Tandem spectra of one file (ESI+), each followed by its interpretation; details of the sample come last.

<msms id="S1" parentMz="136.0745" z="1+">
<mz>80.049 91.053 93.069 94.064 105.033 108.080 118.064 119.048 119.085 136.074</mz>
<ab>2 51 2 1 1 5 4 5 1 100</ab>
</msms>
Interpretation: Composition C8H10NO+; not identified further. (p = 1.00). RT = 101 s.
Assigned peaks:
  136.074: C8H10NO+ precursor
  119.048: C8H7O+
  118.064: C8H8N+
  108.080: C7H10N+
  93.069: C7H9+
  91.053: C7H7+

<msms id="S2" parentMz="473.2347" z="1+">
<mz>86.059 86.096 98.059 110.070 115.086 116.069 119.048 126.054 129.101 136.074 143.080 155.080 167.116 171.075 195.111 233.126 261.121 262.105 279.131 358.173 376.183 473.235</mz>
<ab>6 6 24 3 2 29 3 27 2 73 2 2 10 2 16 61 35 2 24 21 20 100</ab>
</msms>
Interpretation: Ion C24H33N4O6+, likely [M+H]+ of C24H32N4O6; structure open. (p = 0.99). RT = 103 s.
Candidates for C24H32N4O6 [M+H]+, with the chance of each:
  O=C(O)C1CCCN1C(=O)C(Cc1ccc(O)cc1)NC(=O)C1CCCN1C(=O)C1CCCN1 (in silico), p=23%
  something else, p=77%
Assigned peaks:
  473.235: C24H33N4O6+ precursor
  376.183: C19H26N3O5+
  358.173: C19H24N3O4+
  279.131: C14H19N2O4+
  261.121: C14H17N2O3+
  233.126: C13H17N2O2+
  195.111: C10H15N2O2+
  167.116: C9H15N2O+
  136.074: C8H10NO+
  126.054: C6H8NO2+
  116.069: C5H10NO2+
  98.059: C5H8NO+
  86.096: C5H12N+
  86.059: C4H8NO+

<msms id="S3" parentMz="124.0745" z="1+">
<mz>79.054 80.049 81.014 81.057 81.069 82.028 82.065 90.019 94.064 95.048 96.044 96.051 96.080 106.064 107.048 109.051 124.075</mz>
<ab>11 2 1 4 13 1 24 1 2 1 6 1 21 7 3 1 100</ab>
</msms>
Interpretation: Composition C7H10NO+; not identified further. (p = 0.99). RT = 104 s.
Assigned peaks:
  124.075: C7H10NO+ precursor
  107.048: C7H7O+
  106.064: C7H8N+
  96.080: C6H10N+
  96.044: C5H6NO+
  94.064: C6H8N+
  82.065: C5H8N+
  82.028: C4H4NO+
  81.069: C6H9+
  80.049: C5H6N+
  79.054: C6H7+

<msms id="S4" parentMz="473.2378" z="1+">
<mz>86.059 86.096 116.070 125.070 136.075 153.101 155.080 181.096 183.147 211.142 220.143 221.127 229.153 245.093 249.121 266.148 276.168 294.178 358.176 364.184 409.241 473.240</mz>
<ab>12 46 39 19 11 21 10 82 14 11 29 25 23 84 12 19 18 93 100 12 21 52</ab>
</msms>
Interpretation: Ion C21H37N4O6S+, likely [M+H]+ of C21H36N4O6S; structure open. (p = 0.97). RT = 107 s.
Candidates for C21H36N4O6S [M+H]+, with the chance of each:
  CC(C)CC(NC(=O)C1CCCN1C(=O)C(N)CCS(C)=O)C(=O)N1CCCC1C(=O)O (in silico), p=15%
  CCC(C)C(NC(=O)C1CCCN1C(=O)C(N)CCS(C)=O)C(=O)N1CCCC1C(=O)O (in silico), p=5%
  something else, p=80%
Assigned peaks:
  473.240: C21H37N4O6S+ precursor
  409.241: C20H33N4O5+
  364.184: C18H26N3O5+
  358.176: C16H28N3O4S+
  294.178: C15H24N3O3+
  276.168: C15H22N3O2+
  266.148: C13H20N3O3+
  249.121: C13H17N2O3+
  229.153: C11H21N2O3+
  221.127: C12H17N2O2+
  220.143: C12H18N3O+
  211.142: C11H19N2O2+
  183.147: C10H19N2O+
  181.096: C9H13N2O2+
  155.080: C7H11N2O2+
  153.101: C8H13N2O+
  136.075: C8H10NO+
  125.070: C6H9N2O+
  116.070: C5H10NO2+
  86.096: C5H12N+
  86.059: C4H8NO+

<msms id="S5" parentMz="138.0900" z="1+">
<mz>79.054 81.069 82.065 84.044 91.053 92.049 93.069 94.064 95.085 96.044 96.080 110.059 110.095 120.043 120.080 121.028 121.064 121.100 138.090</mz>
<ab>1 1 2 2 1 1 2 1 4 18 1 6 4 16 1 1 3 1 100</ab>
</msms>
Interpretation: Composition C8H12NO+; not identified further. (p = 0.97). RT = 108 s.
Assigned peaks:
  138.090: C8H12NO+ precursor
  121.064: C8H9O+
  120.080: C8H10N+
  110.095: C7H12N+
  110.059: C6H8NO+
  96.080: C6H10N+
  96.044: C5H6NO+
  95.085: C7H11+
  94.064: C6H8N+
  93.069: C7H9+
  92.049: C6H6N+
  84.044: C4H6NO+
  82.065: C5H8N+
  81.069: C6H9+
  79.054: C6H7+

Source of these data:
Species: Homo sapiens
Acquired on: Q Exactive
Sample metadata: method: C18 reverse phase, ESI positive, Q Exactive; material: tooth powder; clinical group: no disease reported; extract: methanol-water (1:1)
Study: phase2 1000 teeth
Accession: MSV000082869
